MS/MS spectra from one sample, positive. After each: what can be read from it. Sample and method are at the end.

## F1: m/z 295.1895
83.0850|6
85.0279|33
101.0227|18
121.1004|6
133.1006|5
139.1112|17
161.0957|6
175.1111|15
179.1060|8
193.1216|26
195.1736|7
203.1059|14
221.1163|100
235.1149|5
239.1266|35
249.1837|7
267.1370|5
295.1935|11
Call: Ion C17H27O4+, likely [M+H]+ of C17H26O4; structure open. Observed at 8.6 min.
Fragment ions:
- 83.0850 C6H11+
- 85.0279 C4H5O2+
- 101.0227 C4H5O3+
- 121.1004 C9H13+
- 133.1006 C10H13+
- 139.1112 C9H15O+
- 161.0957 C11H13O+
- 175.1111 C12H15O+
- 179.1060 C11H15O2+
- 193.1216 C12H17O2+
- 195.1736 C13H23O+
- 221.1163 C13H17O3+ (loss of C4H10O)
- 239.1266 C13H19O4+ (loss of C4H8)
- 249.1837 C16H25O2+ (loss of CH2O2)

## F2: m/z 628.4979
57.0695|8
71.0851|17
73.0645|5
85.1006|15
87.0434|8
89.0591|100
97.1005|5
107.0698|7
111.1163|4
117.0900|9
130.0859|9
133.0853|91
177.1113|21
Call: Ion formula C32H70NO10+; adduct and structure open. Likely class: Organooxygen compounds. Observed at 10.8 min.
Fragment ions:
- 57.0695 C4H9+
- 71.0851 C5H11+
- 73.0645 C4H9O+
- 85.1006 C6H13+
- 87.0434 C4H7O2+
- 89.0591 C4H9O2+
- 97.1005 C7H13+
- 107.0698 C4H11O3+
- 111.1163 C8H15+
- 117.0900 C6H13O2+
- 133.0853 C6H13O3+
- 177.1113 C8H17O4+

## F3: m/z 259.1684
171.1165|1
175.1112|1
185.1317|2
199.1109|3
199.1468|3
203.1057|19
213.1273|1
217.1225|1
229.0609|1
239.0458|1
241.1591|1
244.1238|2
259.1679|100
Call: Ion formula C17H23O2+; adduct and structure open. Observed at 10.1 min.
Fragment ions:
- 171.1165 C13H15+ (loss of C4H8O2)
- 175.1112 C12H15O+ (loss of C5H8O)
- 185.1317 C14H17+ (loss of C3H6O2)
- 199.1109 C14H15O+ (loss of C3H8O)
- 199.1468 C15H19+ (loss of C2H4O2)
- 203.1057 C13H15O2+ (loss of C4H8)
- 213.1273 C15H17O+ (loss of C2H6O)
- 259.1679 precursor

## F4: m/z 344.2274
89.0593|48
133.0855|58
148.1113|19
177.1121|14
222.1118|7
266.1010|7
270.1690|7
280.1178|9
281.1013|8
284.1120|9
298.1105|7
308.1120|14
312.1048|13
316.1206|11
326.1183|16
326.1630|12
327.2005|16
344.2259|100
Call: Ion formula C14H34NO8+; adduct and structure open. Observed at 3.0 min.
Fragment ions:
- 89.0593 C4H9O2+
- 133.0855 C6H13O3+
- 177.1121 C8H17O4+
- 327.2005 C14H31O8+ (loss of NH3)
- 344.2259 precursor

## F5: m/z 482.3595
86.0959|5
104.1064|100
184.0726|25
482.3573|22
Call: C24H52NO6P, seen as [M+H]+: LPC O-16:0. The spectrum gives chain length, not branching or attachment site. Belongs to ether lysophosphatidylcholine. Observed at 9.6 min.
Fragment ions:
- 86.0959 C5H12N+
- 104.1064 C5H14NO+
- 184.0726 C5H15NO4P+
- 482.3573 precursor

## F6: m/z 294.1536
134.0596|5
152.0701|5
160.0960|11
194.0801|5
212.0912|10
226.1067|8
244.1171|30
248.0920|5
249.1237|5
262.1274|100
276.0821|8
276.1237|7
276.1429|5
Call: Ion C12H24NO7+, likely [M+H]+ of C12H23NO7; structure open. Observed at 0.9 min.
Fragment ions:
- 134.0596 C8H8NO+
- 152.0701 C8H10NO2+
- 160.0960 C7H14NO3+
- 194.0801 C10H12NO3+
- 212.0912 C10H14NO4+ (loss of C2H10O3)
- 226.1067 C11H16NO4+ (loss of CH8O3)
- 244.1171 C11H18NO5+ (loss of CH6O2)
- 262.1274 C11H20NO6+ (loss of CH4O)
- 276.1429 C12H22NO6+ (loss of H2O)
Chance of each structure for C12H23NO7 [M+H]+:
- COC1OC(C)C(NC(=O)C(O)CCO)C(O)C1OC: 0.08
- COC1OC(CO)C(O)C(O)C1CC1NCC(O)C1O: 0.07
- something else: 0.85

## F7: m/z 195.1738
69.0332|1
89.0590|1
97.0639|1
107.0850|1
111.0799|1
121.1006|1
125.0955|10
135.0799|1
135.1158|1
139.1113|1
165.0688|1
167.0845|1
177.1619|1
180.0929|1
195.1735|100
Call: Ion formula C13H23O+; adduct and structure open. Likely class: Organooxygen compounds. Observed at 9.5 min.
Fragment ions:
- 69.0332 C4H5O+
- 97.0639 C6H9O+ (loss of C7H14)
- 107.0850 C8H11+ (loss of C5H12O)
- 111.0799 C7H11O+ (loss of C6H12)
- 121.1006 C9H13+ (loss of C4H10O)
- 125.0955 C8H13O+ (loss of C5H10)
- 135.1158 C10H15+ (loss of C3H8O)
- 139.1113 C9H15O+ (loss of C4H8)
- 195.1735 precursor

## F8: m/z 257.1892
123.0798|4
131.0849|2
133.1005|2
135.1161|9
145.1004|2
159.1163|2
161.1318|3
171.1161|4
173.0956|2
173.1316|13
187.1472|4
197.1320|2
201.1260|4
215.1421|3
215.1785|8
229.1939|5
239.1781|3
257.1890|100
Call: Ion formula C18H25O+; adduct and structure open. Observed at 10.0 min.
Fragment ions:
- 123.0798 C8H11O+
- 131.0849 C10H11+
- 133.1005 C10H13+
- 135.1161 C10H15+
- 145.1004 C11H13+
- 159.1163 C12H15+ (loss of C6H10O)
- 161.1318 C12H17+ (loss of C6H8O)
- 171.1161 C13H15+ (loss of C5H10O)
- 173.0956 C12H13O+ (loss of C6H12)
- 173.1316 C13H17+ (loss of C5H8O)
- 187.1472 C14H19+ (loss of C4H6O)
- 197.1320 C15H17+ (loss of C3H8O)
- 201.1260 C14H17O+ (loss of C4H8)
- 215.1421 C15H19O+ (loss of C3H6)
- 215.1785 C16H23+ (loss of C2H2O)
- 229.1939 C17H25+ (loss of CO)
- 239.1781 C18H23+ (loss of H2O)
- 257.1890 precursor

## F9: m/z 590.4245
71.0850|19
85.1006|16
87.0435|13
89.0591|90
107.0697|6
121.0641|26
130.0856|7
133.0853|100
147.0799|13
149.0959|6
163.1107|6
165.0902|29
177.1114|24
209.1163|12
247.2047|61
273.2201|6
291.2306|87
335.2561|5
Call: Ion formula C31H60NO9+; adduct and structure open. Likely class: Phenol ethers. Observed at 9.9 min.
Fragment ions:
- 71.0850 C5H11+
- 85.1006 C6H13+
- 87.0435 C4H7O2+
- 107.0697 C4H11O3+
- 121.0641 C8H9O+
- 147.0799 C10H11O+
- 149.0959 C10H13O+
- 163.1107 C11H15O+
- 165.0902 C10H13O2+
- 209.1163 C12H17O3+
- 247.2047 C17H27O+
- 273.2201 C19H29O+
- 291.2306 C19H31O2+

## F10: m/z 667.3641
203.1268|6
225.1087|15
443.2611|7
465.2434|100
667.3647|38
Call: Ion C33H56NaO12+, likely [M+Na]+ of C33H56O12; structure open. Observed at 10.4 min.
Fragment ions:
- 203.1268 C10H19O4+
- 225.1087 C10H18NaO4+
- 443.2611 C23H39O8+
- 465.2434 C23H38NaO8+
- 667.3647 precursor
Chance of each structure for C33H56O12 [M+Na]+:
- COC(=O)CCCCCCCC(=O)OCC(COC(=O)CCCCCCCC(=O)OC)OC(=O)CCCCCCCC(=O)OC (in silico): 0.20
- something else: 0.80

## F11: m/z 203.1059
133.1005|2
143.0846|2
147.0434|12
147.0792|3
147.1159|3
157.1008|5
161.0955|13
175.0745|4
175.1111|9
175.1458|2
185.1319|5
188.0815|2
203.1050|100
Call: Ion formula C13H15O2+; adduct and structure open. Observed at 10.1 min.
Fragment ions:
- 133.1005 C10H13+ (loss of C3H2O2)
- 143.0846 C11H11+ (loss of C2H4O2)
- 147.0434 C9H7O2+ (loss of C4H8)
- 147.0792 C10H11O+ (loss of C3H4O)
- 147.1159 C11H15+ (loss of C2O2)
- 157.1008 C12H13+ (loss of CH2O2)
- 161.0955 C11H13O+ (loss of C2H2O)
- 175.0745 C11H11O2+ (loss of C2H4)
- 175.1111 C12H15O+ (loss of CO)
- 188.0815 C12H12O2+•
- 203.1050 precursor

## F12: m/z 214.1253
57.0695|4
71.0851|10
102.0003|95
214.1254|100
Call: Best structure, with high confidence: Octhilinone, CCCCCCCCn1sccc1=O (C11H19NOS, [M+H]+). Observed at 8.4 min.
Fragment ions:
- 57.0695 C4H9+
- 71.0851 C5H11+
- 102.0003 C3H4NOS+
- 214.1254 precursor
Chance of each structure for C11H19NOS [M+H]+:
- Octhilinone, CCCCCCCCn1sccc1=O: 0.97
- something else: 0.03

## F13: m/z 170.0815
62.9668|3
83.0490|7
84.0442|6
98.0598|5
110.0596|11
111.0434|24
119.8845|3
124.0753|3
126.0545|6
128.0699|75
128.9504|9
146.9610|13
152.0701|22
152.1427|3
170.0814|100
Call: Ion formula C8H12NO3+; adduct and structure open. Observed at 1.5 min.
Fragment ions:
- 83.0490 C5H7O+ (loss of C3H5NO2)
- 84.0442 C4H6NO+ (loss of C4H6O2)
- 98.0598 C5H8NO+ (loss of C3H4O2)
- 110.0596 C6H8NO+ (loss of C2H4O2)
- 111.0434 C6H7O2+ (loss of C2H5NO)
- 124.0753 C7H10NO+ (loss of CH2O2)
- 126.0545 C6H8NO2+ (loss of C2H4O)
- 128.0699 C6H10NO2+ (loss of C2H2O)
- 152.0701 C8H10NO2+ (loss of H2O)
- 170.0814 precursor

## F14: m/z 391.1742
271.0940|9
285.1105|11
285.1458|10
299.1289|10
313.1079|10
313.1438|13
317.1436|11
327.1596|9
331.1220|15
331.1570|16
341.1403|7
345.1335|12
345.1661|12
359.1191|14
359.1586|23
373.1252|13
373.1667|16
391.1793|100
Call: No annotation. Observed at 5.2 min.

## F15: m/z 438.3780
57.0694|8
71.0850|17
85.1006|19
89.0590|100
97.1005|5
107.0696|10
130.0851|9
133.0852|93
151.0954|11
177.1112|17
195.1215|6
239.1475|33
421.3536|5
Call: Ion C23H52NO6+, likely [M+NH4]+ of C23H48O6; structure open. Likely class: Organooxygen compounds. Observed at 10.6 min.
Fragment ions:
- 57.0694 C4H9+
- 71.0850 C5H11+
- 85.1006 C6H13+
- 97.1005 C7H13+
- 107.0696 C4H11O3+
- 151.0954 C6H15O4+
- 195.1215 C8H19O5+
- 239.1475 C10H23O6+
Chance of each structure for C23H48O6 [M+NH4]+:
- 2-[2-[2-[2-(2-tridecoxyethoxy)ethoxy]ethoxy]ethoxy]ethanol, CCCCCCCCCCCCCOCCOCCOCCOCCOCCO: 0.30
- something else: 0.70

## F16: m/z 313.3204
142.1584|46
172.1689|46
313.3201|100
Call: Ion C19H41N2O+, likely [M+H]+ of C19H40N2O; structure open. Likely class: Carboxylic acids and derivatives. Observed at 8.2 min.
Fragment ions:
- 142.1584 C9H20N+
- 172.1689 C10H22NO+
- 313.3201 precursor
Chance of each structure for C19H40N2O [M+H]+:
- CCCCCCCCNCCC(=O)NCCCCCCCC (in silico): 0.10
- something else: 0.90

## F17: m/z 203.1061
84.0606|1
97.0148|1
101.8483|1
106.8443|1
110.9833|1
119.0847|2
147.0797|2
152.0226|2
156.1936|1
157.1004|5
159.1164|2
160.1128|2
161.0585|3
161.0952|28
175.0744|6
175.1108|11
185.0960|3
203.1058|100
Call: Ion formula C13H15O2+; adduct and structure open. Observed at 15.2 min.
Fragment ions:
- 119.0847 C9H11+ (loss of C4H4O2)
- 147.0797 C10H11O+ (loss of C3H4O)
- 157.1004 C12H13+ (loss of CH2O2)
- 159.1164 C12H15+ (loss of CO2)
- 161.0585 C10H9O2+ (loss of C3H6)
- 161.0952 C11H13O+ (loss of C2H2O)
- 175.0744 C11H11O2+ (loss of C2H4)
- 175.1108 C12H15O+ (loss of CO)
- 185.0960 C13H13O+ (loss of H2O)
- 203.1058 precursor

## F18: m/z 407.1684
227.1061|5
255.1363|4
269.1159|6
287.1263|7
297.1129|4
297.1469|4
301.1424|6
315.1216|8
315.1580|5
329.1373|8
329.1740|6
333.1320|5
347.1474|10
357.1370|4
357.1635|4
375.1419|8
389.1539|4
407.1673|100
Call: Ion C21H27O8+, likely [M+H]+ of C21H26O8; structure open. Observed at 7.2 min.
Fragment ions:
- 227.1061 C15H15O2+
- 255.1363 C17H19O2+
- 269.1159 C17H17O3+
- 287.1263 C17H19O4+
- 297.1469 C19H21O3+
- 301.1424 C18H21O4+
- 315.1216 C18H19O5+ (loss of C3H8O3)
- 315.1580 C19H23O4+ (loss of C2H4O4)
- 329.1373 C19H21O5+ (loss of C2H6O3)
- 329.1740 C20H25O4+ (loss of CH2O4)
- 333.1320 C18H21O6+ (loss of C3H6O2)
- 347.1474 C19H23O6+ (loss of C2H4O2)
- 375.1419 C20H23O7+ (loss of CH4O)
- 407.1673 precursor

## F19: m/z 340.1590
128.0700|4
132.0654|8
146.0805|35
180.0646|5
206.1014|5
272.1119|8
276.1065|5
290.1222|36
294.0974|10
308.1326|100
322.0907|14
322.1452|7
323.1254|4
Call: Ion C13H26NO9+, likely [M+H]+ of C13H25NO9; structure open. Observed at 0.9 min.
Fragment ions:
- 128.0700 C6H10NO2+
- 132.0654 C5H10NO3+
- 146.0805 C6H12NO3+
- 180.0646 C9H10NO3+
- 206.1014 C8H16NO5+
- 272.1119 C12H18NO6+ (loss of CH8O3)
- 276.1065 C11H18NO7+ (loss of C2H8O2)
- 290.1222 C12H20NO7+ (loss of CH6O2)
- 308.1326 C12H22NO8+ (loss of CH4O)
Chance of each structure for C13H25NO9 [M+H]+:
- Camiglibose, COC1OC(CN2CC(O)C(O)C(O)C2CO)C(O)C(O)C1O: 0.34
- OCC1NC(CC2OC(CO)C(O)C(O)C2O)C(O)C(O)C1O: 0.05
- COC1OC(C)C(NC2OC(CO)C(O)C(O)C2O)C(O)C1O: 0.04
- something else: 0.57

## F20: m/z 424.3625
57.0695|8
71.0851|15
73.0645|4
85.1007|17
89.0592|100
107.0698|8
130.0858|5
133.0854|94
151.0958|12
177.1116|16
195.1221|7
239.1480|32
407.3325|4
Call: [M+NH4]+ of C22H46O6: Laureth-5, CCCCCCCCCCCCOCCOCCOCCOCCOCCO, or an isomer much like it. Likely class: Organooxygen compounds. Observed at 10.3 min.
Fragment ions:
- 57.0695 C4H9+
- 71.0851 C5H11+
- 73.0645 C4H9O+
- 85.1007 C6H13+
- 107.0698 C4H11O3+
- 151.0958 C6H15O4+
- 195.1221 C8H19O5+
- 239.1480 C10H23O6+
Chance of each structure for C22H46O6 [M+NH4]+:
- Laureth-5, CCCCCCCCCCCCOCCOCCOCCOCCOCCO: 0.40
- something else: 0.60

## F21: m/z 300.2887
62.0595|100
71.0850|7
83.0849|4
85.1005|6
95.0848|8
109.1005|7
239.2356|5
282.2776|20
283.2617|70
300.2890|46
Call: Palmitoylethanolamide, C18H37NO2, [M+H]+, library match (level 2). SMILES CCCCCCCCCCCCCCCC(=O)NCCO The spectrum does not place double bonds or branches. (Carboximidic acids and derivatives). Observed at 10.4 min.
Fragment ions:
- 62.0595 C2H8NO+
- 71.0850 C5H11+
- 83.0849 C6H11+
- 85.1005 C6H13+
- 95.0848 C7H11+
- 109.1005 C8H13+
- 282.2776 C18H36NO+ (loss of H2O)
- 283.2617 C18H35O2+ (loss of NH3)
- 300.2890 precursor

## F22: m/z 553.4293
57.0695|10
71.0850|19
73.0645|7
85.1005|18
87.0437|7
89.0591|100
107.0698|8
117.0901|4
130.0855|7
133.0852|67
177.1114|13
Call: Ion formula C29H61O9+; adduct and structure open. Likely class: Organooxygen compounds. Observed at 10.5 min.
Fragment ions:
- 57.0695 C4H9+
- 71.0850 C5H11+
- 73.0645 C4H9O+
- 85.1005 C6H13+
- 87.0437 C4H7O2+
- 89.0591 C4H9O2+
- 107.0698 C4H11O3+
- 117.0901 C6H13O2+
- 133.0852 C6H13O3+
- 177.1114 C8H17O4+

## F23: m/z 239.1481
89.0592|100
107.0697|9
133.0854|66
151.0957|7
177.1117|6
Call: Ion formula C10H23O6+; adduct and structure open. Likely class: Organooxygen compounds. Observed at 2.3 min.
Fragment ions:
- 89.0592 C4H9O2+
- 107.0697 C4H11O3+
- 133.0854 C6H13O3+
- 151.0957 C6H15O4+ (loss of C4H8O2)
- 177.1117 C8H17O4+ (loss of C2H6O2)

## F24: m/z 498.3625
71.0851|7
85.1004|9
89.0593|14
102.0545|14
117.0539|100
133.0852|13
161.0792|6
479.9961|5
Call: Ion C24H52NO9+, likely [M+NH4]+ of C24H48O9; structure open. Likely class: Carboxylic acids and derivatives. Observed at 9.7 min.
Fragment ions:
- 71.0851 C5H11+
- 85.1004 C6H13+
- 89.0593 C4H9O2+
- 117.0539 C5H9O3+
- 133.0852 C6H13O3+
- 161.0792 C7H13O4+
Chance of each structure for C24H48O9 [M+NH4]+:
- CCCCCCCCCOCCOCCOCCOCCOCCOCCOCC(=O)OC (in silico): 0.22
- something else: 0.78

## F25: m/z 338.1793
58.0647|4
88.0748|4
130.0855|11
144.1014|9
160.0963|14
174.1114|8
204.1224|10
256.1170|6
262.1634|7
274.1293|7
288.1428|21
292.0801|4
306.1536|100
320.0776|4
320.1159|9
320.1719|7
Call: Ion C14H28NO8+, likely [M+H]+ of C14H27NO8; structure open. Observed at 0.9 min.
Fragment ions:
- 58.0647 C3H8N+
- 88.0748 C4H10NO+
- 130.0855 C6H12NO2+
- 144.1014 C7H14NO2+
- 160.0963 C7H14NO3+
- 174.1114 C8H16NO3+
- 204.1224 C9H18NO4+
- 256.1170 C12H18NO5+ (loss of C2H10O3)
- 262.1634 C12H24NO5+ (loss of C2H4O3)
- 288.1428 C13H22NO6+ (loss of CH6O2)
- 306.1536 C13H24NO7+ (loss of CH4O)

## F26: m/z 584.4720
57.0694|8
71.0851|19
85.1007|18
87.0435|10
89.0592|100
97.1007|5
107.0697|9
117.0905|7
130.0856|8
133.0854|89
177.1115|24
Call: Ion formula C30H66NO9+; adduct and structure open. Likely class: Organooxygen compounds. Observed at 10.8 min.
Fragment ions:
- 57.0694 C4H9+
- 71.0851 C5H11+
- 85.1007 C6H13+
- 87.0435 C4H7O2+
- 89.0592 C4H9O2+
- 97.1007 C7H13+
- 107.0697 C4H11O3+
- 117.0905 C6H13O2+
- 133.0854 C6H13O3+
- 177.1115 C8H17O4+

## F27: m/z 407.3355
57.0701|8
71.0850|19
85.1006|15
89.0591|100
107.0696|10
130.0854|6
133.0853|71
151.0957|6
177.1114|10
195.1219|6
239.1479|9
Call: [M+H]+ of Laureth-5 (C22H46O6); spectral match. CCCCCCCCCCCCOCCOCCOCCOCCOCCO Chain isomers are possible. Belongs to Organic oxygen compounds / Organooxygen compounds. Observed at 10.3 min.
Fragment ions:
- 57.0701 C4H9+
- 71.0850 C5H11+
- 85.1006 C6H13+
- 151.0957 C6H15O4+
- 195.1219 C8H19O5+
- 239.1479 C10H23O6+

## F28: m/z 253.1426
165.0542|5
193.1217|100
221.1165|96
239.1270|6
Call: Ion C14H21O4+, likely [M+H]+ of C14H20O4; structure open. Observed at 9.8 min.
Fragment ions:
- 165.0542 C9H9O3+ (loss of C5H12O)
- 193.1217 C12H17O2+ (loss of C2H4O2)
- 221.1165 C13H17O3+ (loss of CH4O)
- 239.1270 C13H19O4+ (loss of CH2)
Chance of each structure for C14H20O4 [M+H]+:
- COC(=O)CCC(=O)C1=C(C)C(=O)CCC1(C)C (in silico): 0.09
- COC(=O)C1(C)CC2C(=O)CC1(C)C(=O)C2(C)C: 0.07
- something else: 0.84

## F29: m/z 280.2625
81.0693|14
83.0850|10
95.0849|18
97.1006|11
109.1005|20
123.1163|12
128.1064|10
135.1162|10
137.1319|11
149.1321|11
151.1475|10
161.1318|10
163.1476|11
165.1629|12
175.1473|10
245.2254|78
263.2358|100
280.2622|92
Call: Ion formula C18H34NO+; adduct and structure open. Observed at 10.3 min.
Fragment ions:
- 81.0693 C6H9+
- 83.0850 C6H11+
- 95.0849 C7H11+
- 97.1006 C7H13+
- 109.1005 C8H13+
- 123.1163 C9H15+
- 128.1064 C7H14NO+
- 135.1162 C10H15+
- 137.1319 C10H17+
- 149.1321 C11H17+
- 151.1475 C11H19+
- 163.1476 C12H19+
- 165.1629 C12H21+
- 245.2254 C18H29+ (loss of H2O + NH3)
- 263.2358 C18H31O+ (loss of NH3)
- 280.2622 precursor

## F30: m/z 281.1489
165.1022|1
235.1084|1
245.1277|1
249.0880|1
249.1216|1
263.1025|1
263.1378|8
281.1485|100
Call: Best ion formula, uncertain: C14H21N2O4+. Observed at 0.6 min.
Fragment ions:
- 165.1022 C9H13N2O+
- 245.1277 C14H17N2O2+ (loss of 2 H2O)
- 249.1216 C13H17N2O3+ (loss of CH4O)
- 263.1378 C14H19N2O3+ (loss of H2O)
- 281.1485 precursor
Chance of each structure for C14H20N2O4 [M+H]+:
- O=C(O)CCCCCCCC(=O)Nc1ncccc1O (in silico): 0.06
- CCC(C)C(N=Cc1c(CO)cnc(C)c1O)C(=O)O: 0.04
- something else: 0.90

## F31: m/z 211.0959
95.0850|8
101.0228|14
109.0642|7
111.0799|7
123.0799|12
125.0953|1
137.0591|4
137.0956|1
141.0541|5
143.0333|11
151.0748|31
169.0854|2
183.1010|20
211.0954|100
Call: Ion formula C11H15O4+; adduct and structure open. Observed at 9.5 min.
Fragment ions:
- 95.0850 C7H11+
- 101.0228 C4H5O3+
- 109.0642 C7H9O+
- 111.0799 C7H11O+
- 123.0799 C8H11O+ (loss of C3H4O3)
- 125.0953 C8H13O+ (loss of C3H2O3)
- 137.0591 C8H9O2+ (loss of C3H6O2)
- 137.0956 C9H13O+ (loss of C2H2O3)
- 141.0541 C7H9O3+ (loss of C4H6O)
- 143.0333 C6H7O4+ (loss of C5H8)
- 151.0748 C9H11O2+ (loss of C2H4O2)
- 169.0854 C9H13O3+ (loss of C2H2O)
- 183.1010 C10H15O3+ (loss of CO)
- 211.0954 precursor

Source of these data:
Source given for the study: environmental samples
Instrument: Q Exactive
Material: deep seawater dissolved organic matter
Setting: California Current Ecosystem, deep water (>500 m)
Data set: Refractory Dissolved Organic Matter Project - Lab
